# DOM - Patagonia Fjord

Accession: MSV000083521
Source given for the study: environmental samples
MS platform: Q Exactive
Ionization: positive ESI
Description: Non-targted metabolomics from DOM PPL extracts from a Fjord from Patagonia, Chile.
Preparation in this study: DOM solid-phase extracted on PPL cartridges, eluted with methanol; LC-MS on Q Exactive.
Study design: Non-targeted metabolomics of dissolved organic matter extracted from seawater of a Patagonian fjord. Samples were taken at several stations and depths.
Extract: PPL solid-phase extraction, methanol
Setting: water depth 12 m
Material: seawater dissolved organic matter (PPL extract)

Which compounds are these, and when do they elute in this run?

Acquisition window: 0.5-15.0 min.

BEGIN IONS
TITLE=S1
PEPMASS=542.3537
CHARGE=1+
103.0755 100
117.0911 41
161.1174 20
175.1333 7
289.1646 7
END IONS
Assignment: Ion C25H52NO11+, likely [M+NH4]+ of C25H48O11; structure open. Estimated probability 0.93. Retention time: 9.0 min.
Peak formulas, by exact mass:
103.0755 = C5H11O2+
117.0911 = C6H13O2+
161.1174 = C8H17O3+
175.1333 = C9H19O3+
289.1646 = C14H25O6+

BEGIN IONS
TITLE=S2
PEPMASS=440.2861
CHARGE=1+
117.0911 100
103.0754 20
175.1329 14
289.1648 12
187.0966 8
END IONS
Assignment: Ion C20H42NO9+, likely [M+NH4]+ of C20H38O9; structure open. Estimated probability 0.94. Retention time: 8.3 min.
Peak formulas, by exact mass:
103.0754 = C5H11O2+
117.0911 = C6H13O2+
175.1329 = C9H19O3+
187.0966 = C9H15O4+

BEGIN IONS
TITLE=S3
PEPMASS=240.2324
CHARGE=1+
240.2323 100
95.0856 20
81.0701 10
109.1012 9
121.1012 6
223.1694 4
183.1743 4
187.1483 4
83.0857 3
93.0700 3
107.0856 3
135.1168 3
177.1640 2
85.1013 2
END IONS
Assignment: Composition C15H30NO+; not identified further. Estimated probability 0.99. Retention time: 8.6 min.
Peak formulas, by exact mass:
81.0701 = C6H9+ (loss of C9H21NO)
83.0857 = C6H11+ (loss of C9H19NO)
85.1013 = C6H13+ (loss of C9H17NO)
93.0700 = C7H9+ (loss of C8H21NO)
95.0856 = C7H11+ (loss of C8H19NO)
107.0856 = C8H11+ (loss of C7H19NO)
109.1012 = C8H13+ (loss of C7H17NO)
177.1640 = C13H21+ (loss of C2H9NO)
183.1743 = C12H23O+ (loss of C3H7N)
240.2323 = precursor

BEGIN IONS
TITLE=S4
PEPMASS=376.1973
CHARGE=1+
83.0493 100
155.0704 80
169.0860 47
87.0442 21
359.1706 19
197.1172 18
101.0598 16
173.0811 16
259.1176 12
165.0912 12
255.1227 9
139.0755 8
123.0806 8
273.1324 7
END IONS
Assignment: Ion C17H30NO8+, likely [M+NH4]+ of C17H26O8; structure open. Estimated probability 0.97. Retention time: 9.1 min.
Chance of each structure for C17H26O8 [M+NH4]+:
CC1CCC(=O)OC(C)CC(=O)OC(C)CC(=O)OC(C)CC(=O)O1 (in silico) 0.16
something else 0.84
Peak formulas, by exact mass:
83.0493 = C5H7O+
87.0442 = C4H7O2+
101.0598 = C5H9O2+
139.0755 = C8H11O2+
155.0704 = C8H11O3+
165.0912 = C10H13O2+
169.0860 = C9H13O3+
173.0811 = C8H13O4+
197.1172 = C11H17O3+ (loss of C6H13NO5)
255.1227 = C13H19O5+ (loss of C4H11NO3)
259.1176 = C12H19O6+ (loss of C5H11NO2)
273.1324 = C13H21O6+ (loss of C4H9NO2)
359.1706 = C17H27O8+ (loss of NH3)

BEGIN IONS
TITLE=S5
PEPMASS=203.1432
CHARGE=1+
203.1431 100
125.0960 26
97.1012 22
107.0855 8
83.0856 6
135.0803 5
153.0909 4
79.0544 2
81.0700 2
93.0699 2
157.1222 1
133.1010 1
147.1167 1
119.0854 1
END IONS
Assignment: Composition C14H19O+; not identified further. Estimated probability 0.99. Retention time: 9.3 min.
Peak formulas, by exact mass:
79.0544 = C6H7+ (loss of C8H12O)
81.0700 = C6H9+ (loss of C8H10O)
83.0856 = C6H11+ (loss of C8H8O)
93.0699 = C7H9+ (loss of C7H10O)
97.1012 = C7H13+ (loss of C7H6O)
107.0855 = C8H11+ (loss of C6H8O)
119.0854 = C9H11+ (loss of C5H8O)
125.0960 = C8H13O+ (loss of C6H6)
133.1010 = C10H13+ (loss of C4H6O)
135.0803 = C9H11O+ (loss of C5H8)
147.1167 = C11H15+ (loss of C3H4O)
203.1431 = precursor

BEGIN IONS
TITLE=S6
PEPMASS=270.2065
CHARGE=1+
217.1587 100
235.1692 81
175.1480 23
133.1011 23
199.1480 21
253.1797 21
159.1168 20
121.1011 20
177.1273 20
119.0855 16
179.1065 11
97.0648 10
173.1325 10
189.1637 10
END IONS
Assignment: Ion C15H28NO3+, likely [M+NH4]+ of C15H24O3; structure open. Estimated probability 1.00. Retention time: 8.8 min.
Peak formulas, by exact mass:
97.0648 = C6H9O+ (loss of C9H19NO2)
119.0855 = C9H11+ (loss of C6H17NO3)
133.1011 = C10H13+ (loss of C5H15NO3)
159.1168 = C12H15+ (loss of C3H13NO3)
173.1325 = C13H17+ (loss of C2H11NO3)
175.1480 = C13H19+ (loss of C2H9NO3)
177.1273 = C12H17O+ (loss of C3H11NO2)
189.1637 = C14H21+ (loss of CH7NO3)
199.1480 = C15H19+ (loss of H9NO3)
217.1587 = C15H21O+ (loss of 2 H2O + NH3)
235.1692 = C15H23O2+ (loss of H2O + NH3)
253.1797 = C15H25O3+ (loss of NH3)

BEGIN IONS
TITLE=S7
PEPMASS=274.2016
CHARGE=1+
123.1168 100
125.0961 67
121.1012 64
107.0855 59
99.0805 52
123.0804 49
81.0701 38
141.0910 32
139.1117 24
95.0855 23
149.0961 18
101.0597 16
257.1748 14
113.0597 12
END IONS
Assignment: Composition C14H28NO4+; not identified further. Estimated probability 0.99. Retention time: 8.7 min.
Peak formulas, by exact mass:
81.0701 = C6H9+ (loss of C8H19NO4)
95.0855 = C7H11+ (loss of C7H17NO4)
99.0805 = C6H11O+ (loss of C8H17NO3)
101.0597 = C5H9O2+ (loss of C9H19NO2)
107.0855 = C8H11+ (loss of C6H17NO4)
113.0597 = C6H9O2+ (loss of C8H19NO2)
123.1168 = C9H15+ (loss of C5H13NO4)
125.0961 = C8H13O+ (loss of C6H15NO3)
139.1117 = C9H15O+ (loss of C5H13NO3)
141.0910 = C8H13O2+ (loss of C6H15NO2)
149.0961 = C10H13O+ (loss of C4H15NO3)
257.1748 = C14H25O4+ (loss of NH3)

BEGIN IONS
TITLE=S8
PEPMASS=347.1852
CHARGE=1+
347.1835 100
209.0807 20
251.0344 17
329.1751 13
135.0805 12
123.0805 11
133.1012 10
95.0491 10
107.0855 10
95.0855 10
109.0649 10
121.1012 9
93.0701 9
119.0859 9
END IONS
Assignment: Composition C20H27O5+; not identified further. Estimated probability 0.99. Retention time: 8.9 min.
Peak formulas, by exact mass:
93.0701 = C7H9+
95.0491 = C6H7O+
95.0855 = C7H11+
107.0855 = C8H11+
109.0649 = C7H9O+
119.0859 = C9H11+
133.1012 = C10H13+
135.0805 = C9H11O+
209.0807 = C11H13O4+ (loss of C9H14O)
329.1751 = C20H25O4+ (loss of H2O)
347.1835 = precursor

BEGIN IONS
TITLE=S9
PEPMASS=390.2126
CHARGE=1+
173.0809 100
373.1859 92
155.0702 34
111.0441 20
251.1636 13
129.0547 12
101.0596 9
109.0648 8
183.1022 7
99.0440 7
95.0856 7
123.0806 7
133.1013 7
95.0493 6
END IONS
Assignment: Ion C18H32NO8+, likely [M+NH4]+ of C18H28O8; structure open. Estimated probability 0.95. Retention time: 8.8 min.
Chance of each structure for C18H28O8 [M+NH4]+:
O=C1CCCCC(=O)OCCOC(=O)CCCCC(=O)OCCCCO1 (in silico) 0.11
something else 0.89
Peak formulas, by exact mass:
95.0493 = C6H7O+
95.0856 = C7H11+
99.0440 = C5H7O2+
101.0596 = C5H9O2+
109.0648 = C7H9O+
111.0441 = C6H7O2+
129.0547 = C6H9O3+
133.1013 = C10H13+
155.0702 = C8H11O3+
173.0809 = C8H13O4+
183.1022 = C10H15O3+
251.1636 = C15H23O3+ (loss of C3H9NO5)
373.1859 = C18H29O8+ (loss of NH3)

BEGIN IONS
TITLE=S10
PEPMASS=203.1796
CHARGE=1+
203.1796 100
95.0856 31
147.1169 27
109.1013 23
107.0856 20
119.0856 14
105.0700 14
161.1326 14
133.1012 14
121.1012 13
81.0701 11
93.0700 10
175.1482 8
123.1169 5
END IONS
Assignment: Composition C15H23+; not identified further. Estimated probability 1.00. Retention time: 8.4 min.
Peak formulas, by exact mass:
81.0701 = C6H9+ (loss of C9H14)
93.0700 = C7H9+ (loss of C8H14)
95.0856 = C7H11+ (loss of C8H12)
105.0700 = C8H9+ (loss of C7H14)
107.0856 = C8H11+ (loss of C7H12)
109.1013 = C8H13+ (loss of C7H10)
119.0856 = C9H11+ (loss of C6H12)
123.1169 = C9H15+ (loss of C6H8)
133.1012 = C10H13+ (loss of C5H10)
147.1169 = C11H15+ (loss of C4H8)
161.1326 = C12H17+ (loss of C3H6)
175.1482 = C13H19+ (loss of C2H4)
203.1796 = precursor

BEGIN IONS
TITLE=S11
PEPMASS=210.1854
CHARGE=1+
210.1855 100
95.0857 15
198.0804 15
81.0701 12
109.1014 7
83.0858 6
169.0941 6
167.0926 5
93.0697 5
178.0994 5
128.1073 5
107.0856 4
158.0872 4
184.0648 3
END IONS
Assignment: Composition C13H24NO+; not identified further. Estimated probability 1.00. Retention time: 9.1 min.
Peak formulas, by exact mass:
81.0701 = C6H9+ (loss of C7H15NO)
83.0858 = C6H11+ (loss of C7H13NO)
93.0697 = C7H9+ (loss of C6H15NO)
95.0857 = C7H11+ (loss of C6H13NO)
107.0856 = C8H11+ (loss of C5H13NO)
109.1014 = C8H13+ (loss of C5H11NO)
128.1073 = C7H14NO+ (loss of C6H10)
210.1855 = precursor

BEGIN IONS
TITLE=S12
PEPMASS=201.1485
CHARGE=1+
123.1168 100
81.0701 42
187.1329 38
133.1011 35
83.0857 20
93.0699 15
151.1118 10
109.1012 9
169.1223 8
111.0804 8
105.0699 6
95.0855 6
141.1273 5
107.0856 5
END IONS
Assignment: Composition C11H21O3+; not identified further. Class: Fatty Acyls. Estimated probability 1.00. Retention time: 8.5 min.
Peak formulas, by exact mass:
81.0701 = C6H9+ (loss of C5H12O3)
83.0857 = C6H11+ (loss of C5H10O3)
93.0699 = C7H9+ (loss of C4H12O3)
95.0855 = C7H11+ (loss of C4H10O3)
105.0699 = C8H9+ (loss of C3H12O3)
107.0856 = C8H11+ (loss of C3H10O3)
109.1012 = C8H13+ (loss of C3H8O3)
111.0804 = C7H11O+ (loss of C4H10O2)
123.1168 = C9H15+ (loss of C2H6O3)
133.1011 = C10H13+ (loss of CH8O3)
141.1273 = C9H17O+ (loss of C2H4O2)
151.1118 = C10H15O+ (loss of CH6O2)
169.1223 = C10H17O2+ (loss of CH4O)
187.1329 = C10H19O3+ (loss of CH2)

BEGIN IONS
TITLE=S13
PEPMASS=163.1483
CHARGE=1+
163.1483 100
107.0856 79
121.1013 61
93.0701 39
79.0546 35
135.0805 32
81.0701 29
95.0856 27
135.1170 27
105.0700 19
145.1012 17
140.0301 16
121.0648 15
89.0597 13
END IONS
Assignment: Composition C12H19+; not identified further. Estimated probability 1.00. Retention time: 9.1 min.
Peak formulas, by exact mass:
79.0546 = C6H7+ (loss of C6H12)
81.0701 = C6H9+ (loss of C6H10)
93.0701 = C7H9+ (loss of C5H10)
95.0856 = C7H11+ (loss of C5H8)
105.0700 = C8H9+ (loss of C4H10)
107.0856 = C8H11+ (loss of C4H8)
135.1170 = C10H15+ (loss of C2H4)
163.1483 = precursor

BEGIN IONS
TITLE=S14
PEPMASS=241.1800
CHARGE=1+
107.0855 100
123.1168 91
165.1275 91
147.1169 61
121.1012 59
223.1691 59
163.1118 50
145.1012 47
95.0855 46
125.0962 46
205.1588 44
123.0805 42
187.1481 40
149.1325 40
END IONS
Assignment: Ion C14H25O3+, likely [M+H]+ of C14H24O3; structure open. Estimated probability 0.81. Retention time: 8.5 min.
Peak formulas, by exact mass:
95.0855 = C7H11+ (loss of C7H14O3)
107.0855 = C8H11+ (loss of C6H14O3)
123.1168 = C9H15+ (loss of C5H10O3)
125.0962 = C8H13O+ (loss of C6H12O2)
145.1012 = C11H13+ (loss of C3H12O3)
147.1169 = C11H15+ (loss of C3H10O3)
149.1325 = C11H17+ (loss of C3H8O3)
163.1118 = C11H15O+ (loss of C3H10O2)
165.1275 = C11H17O+ (loss of C3H8O2)
187.1481 = C14H19+ (loss of 3 H2O)
205.1588 = C14H21O+ (loss of 2 H2O)
223.1691 = C14H23O2+ (loss of H2O)

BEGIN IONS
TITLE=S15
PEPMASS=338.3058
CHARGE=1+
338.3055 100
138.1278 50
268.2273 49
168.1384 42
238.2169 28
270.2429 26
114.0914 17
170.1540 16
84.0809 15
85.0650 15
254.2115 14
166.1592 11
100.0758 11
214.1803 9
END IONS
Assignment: Composition C21H40NO2+; not identified further. Estimated probability 0.98. Retention time: 8.3 min.
Peak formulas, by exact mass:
84.0809 = C5H10N+
85.0650 = C5H9O+
100.0758 = C5H10NO+
114.0914 = C6H12NO+
138.1278 = C9H16N+
166.1592 = C11H20N+ (loss of C10H20O2)
168.1384 = C10H18NO+ (loss of C11H22O)
170.1540 = C10H20NO+ (loss of C11H20O)
214.1803 = C12H24NO2+ (loss of C9H16)
238.2169 = C15H28NO+ (loss of C6H12O)
254.2115 = C15H28NO2+ (loss of C6H12)
268.2273 = C16H30NO2+ (loss of C5H10)
270.2429 = C16H32NO2+ (loss of C5H8)
338.3055 = precursor

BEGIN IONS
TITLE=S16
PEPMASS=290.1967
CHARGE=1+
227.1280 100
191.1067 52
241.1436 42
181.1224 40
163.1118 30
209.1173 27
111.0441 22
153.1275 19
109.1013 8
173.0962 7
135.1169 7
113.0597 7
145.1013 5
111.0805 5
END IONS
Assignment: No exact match. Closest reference: 4-Oxododecanedioic acid, O=C(O)CCCCCCCC(=O)CCC(=O)O ([M+NH4]+ 262.1649), shifted by +28.0313 (+C2H4). (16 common, 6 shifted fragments) Ion C14H28NO5+, neutral C14H24O5. The formula is firmer than the structure. Retention time: 9.2 min.
Peak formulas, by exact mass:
109.1013 = C8H13+ (loss of C6H15NO5)
111.0441 = C6H7O2+ (loss of C8H21NO3)
111.0805 = C7H11O+ (loss of C7H17NO4)
135.1169 = C10H15+ (loss of C4H13NO5)
145.1013 = C11H13+ (loss of C3H15NO5)
153.1275 = C10H17O+ (loss of C4H11NO4)
163.1118 = C11H15O+ (loss of C3H13NO4)
173.0962 = C12H13O+ (loss of C2H15NO4)
181.1224 = C11H17O2+ (loss of C3H11NO3)
191.1067 = C12H15O2+ (loss of C2H13NO3)
209.1173 = C12H17O3+ (loss of C2H11NO2)
227.1280 = C12H19O4+ (loss of C2H9NO)

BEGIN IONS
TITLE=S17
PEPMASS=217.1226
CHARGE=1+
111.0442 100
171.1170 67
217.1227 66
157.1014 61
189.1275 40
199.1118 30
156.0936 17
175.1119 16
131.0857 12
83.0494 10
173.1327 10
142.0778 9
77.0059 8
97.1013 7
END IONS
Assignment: Composition C14H17O2+; not identified further. Estimated probability 1.00. Retention time: 8.9 min.
Peak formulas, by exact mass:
83.0494 = C5H7O+ (loss of C9H10O)
97.1013 = C7H13+ (loss of C7H4O2)
111.0442 = C6H7O2+ (loss of C8H10)
131.0857 = C10H11+ (loss of C4H6O2)
156.0936 = C12H12+•
157.1014 = C12H13+ (loss of C2H4O2)
171.1170 = C13H15+ (loss of CH2O2)
173.1327 = C13H17+ (loss of CO2)
175.1119 = C12H15O+ (loss of C2H2O)
189.1275 = C13H17O+ (loss of CO)
199.1118 = C14H15O+ (loss of H2O)
217.1227 = precursor

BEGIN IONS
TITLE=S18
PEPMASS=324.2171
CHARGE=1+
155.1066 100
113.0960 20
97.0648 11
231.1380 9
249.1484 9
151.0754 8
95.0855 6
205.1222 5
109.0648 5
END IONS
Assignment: Composition C18H30NO4+; not identified further. Estimated probability 1.00. Retention time: 9.3 min.
Peak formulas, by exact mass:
95.0855 = C7H11+
97.0648 = C6H9O+
109.0648 = C7H9O+
113.0960 = C7H13O+
151.0754 = C9H11O2+ (loss of C9H19NO2)
155.1066 = C9H15O2+ (loss of C9H15NO2)
205.1222 = C13H17O2+ (loss of C5H13NO2)
231.1380 = C15H19O2+ (loss of C3H11NO2)
249.1484 = C15H21O3+ (loss of C3H9NO)

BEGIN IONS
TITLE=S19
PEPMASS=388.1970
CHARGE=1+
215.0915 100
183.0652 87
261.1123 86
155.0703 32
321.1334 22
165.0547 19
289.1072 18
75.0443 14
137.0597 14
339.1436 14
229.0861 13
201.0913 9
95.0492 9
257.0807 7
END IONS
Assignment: Ion C18H30NO8+, likely [M+NH4]+ of C18H26O8; structure open. Estimated probability 0.99. Retention time: 8.7 min.
Peak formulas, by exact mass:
75.0443 = C3H7O2+
95.0492 = C6H7O+
137.0597 = C8H9O2+
155.0703 = C8H11O3+
165.0547 = C9H9O3+
183.0652 = C9H11O4+
201.0913 = C13H13O2+ (loss of C5H17NO6)
215.0915 = C10H15O5+ (loss of C8H15NO3)
257.0807 = C15H13O4+ (loss of C3H17NO4)
261.1123 = C15H17O4+ (loss of C3H13NO4)
289.1072 = C16H17O5+ (loss of C2H13NO3)
321.1334 = C17H21O6+ (loss of CH9NO2)
339.1436 = C17H23O7+ (loss of CH7NO)

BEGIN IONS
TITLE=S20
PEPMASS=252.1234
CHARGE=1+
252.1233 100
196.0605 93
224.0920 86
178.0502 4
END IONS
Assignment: Composition C13H18NO4+; not identified further. Estimated probability 1.00. Retention time: 9.0 min.
Peak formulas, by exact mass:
178.0502 = C9H8NO3+ (loss of C4H10O)
196.0605 = C9H10NO4+ (loss of C4H8)
224.0920 = C11H14NO4+ (loss of C2H4)
252.1233 = precursor

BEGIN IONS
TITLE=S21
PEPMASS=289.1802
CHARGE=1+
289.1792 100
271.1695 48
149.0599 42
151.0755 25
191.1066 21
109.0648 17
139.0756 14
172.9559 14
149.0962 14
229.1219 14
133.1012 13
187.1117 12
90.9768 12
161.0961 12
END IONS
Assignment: Composition C18H25O3+; not identified further. Estimated probability 1.00. Retention time: 9.1 min.
Peak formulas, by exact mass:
109.0648 = C7H9O+ (loss of C11H16O2)
133.1012 = C10H13+ (loss of C8H12O3)
139.0756 = C8H11O2+ (loss of C10H14O)
149.0599 = C9H9O2+ (loss of C9H16O)
149.0962 = C10H13O+ (loss of C8H12O2)
151.0755 = C9H11O2+ (loss of C9H14O)
161.0961 = C11H13O+ (loss of C7H12O2)
187.1117 = C13H15O+ (loss of C5H10O2)
191.1066 = C12H15O2+ (loss of C6H10O)
229.1219 = C15H17O2+ (loss of C3H8O)
271.1695 = C18H23O2+ (loss of H2O)
289.1792 = precursor

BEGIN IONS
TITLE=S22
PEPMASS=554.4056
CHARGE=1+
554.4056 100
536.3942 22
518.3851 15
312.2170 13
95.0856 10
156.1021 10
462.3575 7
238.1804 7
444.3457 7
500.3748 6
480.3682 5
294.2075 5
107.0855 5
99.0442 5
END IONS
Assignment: Ion C31H56NO7+, likely [M+H]+ of C31H55NO7; structure open. Estimated probability 0.85. Retention time: 8.5 min.
Peak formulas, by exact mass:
95.0856 = C7H11+
99.0442 = C5H7O2+
107.0855 = C8H11+
156.1021 = C8H14NO2+
238.1804 = C14H24NO2+
312.2170 = C17H30NO4+
462.3575 = C28H48NO4+ (loss of C3H8O3)
480.3682 = C28H50NO5+ (loss of C3H6O2)
500.3748 = C31H50NO4+ (loss of 3 H2O)
518.3851 = C31H52NO5+ (loss of 2 H2O)
536.3942 = C31H54NO6+ (loss of H2O)
554.4056 = precursor

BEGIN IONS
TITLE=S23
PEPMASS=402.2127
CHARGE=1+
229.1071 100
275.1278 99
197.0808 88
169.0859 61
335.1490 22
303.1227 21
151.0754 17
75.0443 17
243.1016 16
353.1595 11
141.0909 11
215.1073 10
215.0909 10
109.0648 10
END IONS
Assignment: Ion C19H32NO8+, likely [M+NH4]+ of C19H28O8; structure open. Estimated probability 0.99. Retention time: 9.2 min.
Peak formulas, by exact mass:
75.0443 = C3H7O2+
109.0648 = C7H9O+
141.0909 = C8H13O2+
151.0754 = C9H11O2+
169.0859 = C9H13O3+
197.0808 = C10H13O4+
215.0909 = C10H15O5+ (loss of C9H17NO3)
215.1073 = C14H15O2+ (loss of C5H17NO6)
229.1071 = C11H17O5+ (loss of C8H15NO3)
275.1278 = C16H19O4+ (loss of C3H13NO4)
303.1227 = C17H19O5+ (loss of C2H13NO3)
335.1490 = C18H23O6+ (loss of CH9NO2)
353.1595 = C18H25O7+ (loss of CH7NO)

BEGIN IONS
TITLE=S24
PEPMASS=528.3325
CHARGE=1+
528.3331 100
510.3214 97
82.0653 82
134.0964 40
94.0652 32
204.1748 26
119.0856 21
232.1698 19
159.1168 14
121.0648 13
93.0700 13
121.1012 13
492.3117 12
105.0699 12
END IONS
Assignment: Composition C31H46NO6+; not identified further. Estimated probability 0.98. Retention time: 8.7 min.
Peak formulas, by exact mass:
82.0653 = C5H8N+
93.0700 = C7H9+
94.0652 = C6H8N+
105.0699 = C8H9+
119.0856 = C9H11+
121.0648 = C8H9O+
134.0964 = C9H12N+
159.1168 = C12H15+
204.1748 = C14H22N+
232.1698 = C15H22NO+
492.3117 = C31H42NO4+ (loss of 2 H2O)
510.3214 = C31H44NO5+ (loss of H2O)
528.3331 = precursor

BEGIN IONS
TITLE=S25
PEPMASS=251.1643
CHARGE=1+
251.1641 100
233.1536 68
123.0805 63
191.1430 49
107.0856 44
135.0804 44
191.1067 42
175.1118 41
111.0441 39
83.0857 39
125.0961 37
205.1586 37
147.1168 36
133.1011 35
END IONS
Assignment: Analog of 7alpha-Hydroxydehydrocostus lactone (C=C1CCC2(O)C(=C)C(=O)OC2C2C(=C)CCC12); mass difference +4.0313, +H4. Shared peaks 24, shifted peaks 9. That gives C15H22O3 ([M+H]+). The scaffold is a hypothesis. Retention time: 8.5 min.
Peak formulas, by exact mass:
83.0857 = C6H11+ (loss of C9H12O3)
107.0856 = C8H11+ (loss of C7H12O3)
111.0441 = C6H7O2+ (loss of C9H16O)
125.0961 = C8H13O+ (loss of C7H10O2)
133.1011 = C10H13+ (loss of C5H10O3)
135.0804 = C9H11O+ (loss of C6H12O2)
147.1168 = C11H15+ (loss of C4H8O3)
175.1118 = C12H15O+ (loss of C3H8O2)
191.1430 = C13H19O+ (loss of C2H4O2)
205.1586 = C14H21O+ (loss of CH2O2)
233.1536 = C15H21O2+ (loss of H2O)
251.1641 = precursor

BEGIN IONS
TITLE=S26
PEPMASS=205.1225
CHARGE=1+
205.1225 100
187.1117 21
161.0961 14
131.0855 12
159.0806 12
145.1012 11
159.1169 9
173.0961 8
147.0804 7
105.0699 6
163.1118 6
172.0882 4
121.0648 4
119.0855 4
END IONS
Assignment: Composition C13H17O2+; not identified further. Estimated probability 1.00. Retention time: 8.7 min.
Peak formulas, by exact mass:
105.0699 = C8H9+ (loss of C5H8O2)
119.0855 = C9H11+ (loss of C4H6O2)
121.0648 = C8H9O+ (loss of C5H8O)
131.0855 = C10H11+ (loss of C3H6O2)
145.1012 = C11H13+ (loss of C2H4O2)
147.0804 = C10H11O+ (loss of C3H6O)
159.0806 = C11H11O+ (loss of C2H6O)
159.1169 = C12H15+ (loss of CH2O2)
161.0961 = C11H13O+ (loss of C2H4O)
163.1118 = C11H15O+ (loss of C2H2O)
172.0882 = C12H12O+•
173.0961 = C12H13O+ (loss of CH4O)
187.1117 = C13H15O+ (loss of H2O)
205.1225 = precursor

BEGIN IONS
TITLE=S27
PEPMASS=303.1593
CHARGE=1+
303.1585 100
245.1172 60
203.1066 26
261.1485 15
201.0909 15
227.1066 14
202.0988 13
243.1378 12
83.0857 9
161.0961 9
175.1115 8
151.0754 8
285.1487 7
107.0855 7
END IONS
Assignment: Composition C18H23O4+; not identified further. Estimated probability 1.00. Retention time: 8.8 min.
Peak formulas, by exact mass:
83.0857 = C6H11+
107.0855 = C8H11+ (loss of C10H12O4)
151.0754 = C9H11O2+ (loss of C9H12O2)
161.0961 = C11H13O+ (loss of C7H10O3)
175.1115 = C12H15O+ (loss of C6H8O3)
201.0909 = C13H13O2+ (loss of C5H10O2)
202.0988 = C13H14O2+•
203.1066 = C13H15O2+ (loss of C5H8O2)
227.1066 = C15H15O2+ (loss of C3H8O2)
243.1378 = C16H19O2+ (loss of C2H4O2)
245.1172 = C15H17O3+ (loss of C3H6O)
261.1485 = C16H21O3+ (loss of C2H2O)
285.1487 = C18H21O3+ (loss of H2O)
303.1585 = precursor

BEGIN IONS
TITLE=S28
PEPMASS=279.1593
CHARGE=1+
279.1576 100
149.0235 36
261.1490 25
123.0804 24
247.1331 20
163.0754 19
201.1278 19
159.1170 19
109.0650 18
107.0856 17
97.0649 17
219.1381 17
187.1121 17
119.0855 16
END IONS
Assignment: Composition C16H23O4+; not identified further. Estimated probability 1.00. Retention time: 8.3 min.
Peak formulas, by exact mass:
97.0649 = C6H9O+ (loss of C10H14O3)
107.0856 = C8H11+ (loss of C8H12O4)
109.0650 = C7H9O+ (loss of C9H14O3)
119.0855 = C9H11+ (loss of C7H12O4)
149.0235 = C8H5O3+ (loss of C8H18O)
159.1170 = C12H15+ (loss of C4H8O4)
163.0754 = C10H11O2+ (loss of C6H12O2)
187.1121 = C13H15O+ (loss of C3H8O3)
201.1278 = C14H17O+ (loss of C2H6O3)
219.1381 = C14H19O2+ (loss of C2H4O2)
247.1331 = C15H19O3+ (loss of CH4O)
261.1490 = C16H21O3+ (loss of H2O)
279.1576 = precursor

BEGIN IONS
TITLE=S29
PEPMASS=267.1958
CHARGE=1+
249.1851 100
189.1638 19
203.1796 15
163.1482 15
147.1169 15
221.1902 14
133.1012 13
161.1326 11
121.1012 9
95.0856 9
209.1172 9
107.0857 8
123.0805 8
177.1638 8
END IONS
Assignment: Ion C16H27O3+, likely [M+H]+ of C16H26O3; structure open. Estimated probability 0.94. Retention time: 9.0 min.
Peak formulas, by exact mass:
95.0856 = C7H11+ (loss of C9H16O3)
107.0857 = C8H11+ (loss of C8H16O3)
133.1012 = C10H13+ (loss of C6H14O3)
147.1169 = C11H15+ (loss of C5H12O3)
161.1326 = C12H17+ (loss of C4H10O3)
163.1482 = C12H19+ (loss of C4H8O3)
177.1638 = C13H21+ (loss of C3H6O3)
189.1638 = C14H21+ (loss of C2H6O3)
203.1796 = C15H23+ (loss of CH2O2 + H2O)
209.1172 = C12H17O3+ (loss of C4H10)
221.1902 = C15H25O+ (loss of CH2O2)
249.1851 = C16H25O2+ (loss of H2O)

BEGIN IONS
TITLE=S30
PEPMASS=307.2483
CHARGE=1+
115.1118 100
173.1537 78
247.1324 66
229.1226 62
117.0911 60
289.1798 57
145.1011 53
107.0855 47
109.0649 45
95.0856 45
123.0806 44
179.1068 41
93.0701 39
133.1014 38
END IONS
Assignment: Ion C16H35O5+, likely [M+H]+ of C16H34O5; structure open. Estimated probability 0.92. Retention time: 9.1 min.
Chance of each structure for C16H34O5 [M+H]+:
CCCCOCC(C)OCC(C)OCC(C)OCC(C)O 0.09
2-[2-[2-(2-butoxypropoxy)propoxy]propoxy]propan-1-ol, CCCCOC(C)COC(C)COC(C)COC(C)CO 0.04
something else 0.87
Peak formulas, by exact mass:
93.0701 = C7H9+
95.0856 = C7H11+
107.0855 = C8H11+
109.0649 = C7H9O+ (loss of C9H26O4)
115.1118 = C7H15O+ (loss of C9H20O4)
117.0911 = C6H13O2+ (loss of C10H22O3)
133.1014 = C10H13+ (loss of C6H22O5)
145.1011 = C11H13+ (loss of C5H22O5)
173.1537 = C10H21O2+ (loss of C6H14O3)

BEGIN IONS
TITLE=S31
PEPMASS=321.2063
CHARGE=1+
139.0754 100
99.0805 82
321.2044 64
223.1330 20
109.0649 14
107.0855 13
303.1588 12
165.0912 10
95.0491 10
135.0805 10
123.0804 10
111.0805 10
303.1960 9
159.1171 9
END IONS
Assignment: Ion C19H29O4+, likely [M+H]+ of C19H28O4; structure open. Estimated probability 0.72. Retention time: 8.6 min.
Peak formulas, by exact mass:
95.0491 = C6H7O+
99.0805 = C6H11O+
107.0855 = C8H11+
109.0649 = C7H9O+
111.0805 = C7H11O+
135.0805 = C9H11O+ (loss of C10H18O3)
139.0754 = C8H11O2+ (loss of C11H18O2)
159.1171 = C12H15+ (loss of C7H14O4)
165.0912 = C10H13O2+ (loss of C9H16O2)
223.1330 = C13H19O3+ (loss of C6H10O)
303.1960 = C19H27O3+ (loss of H2O)
321.2044 = precursor
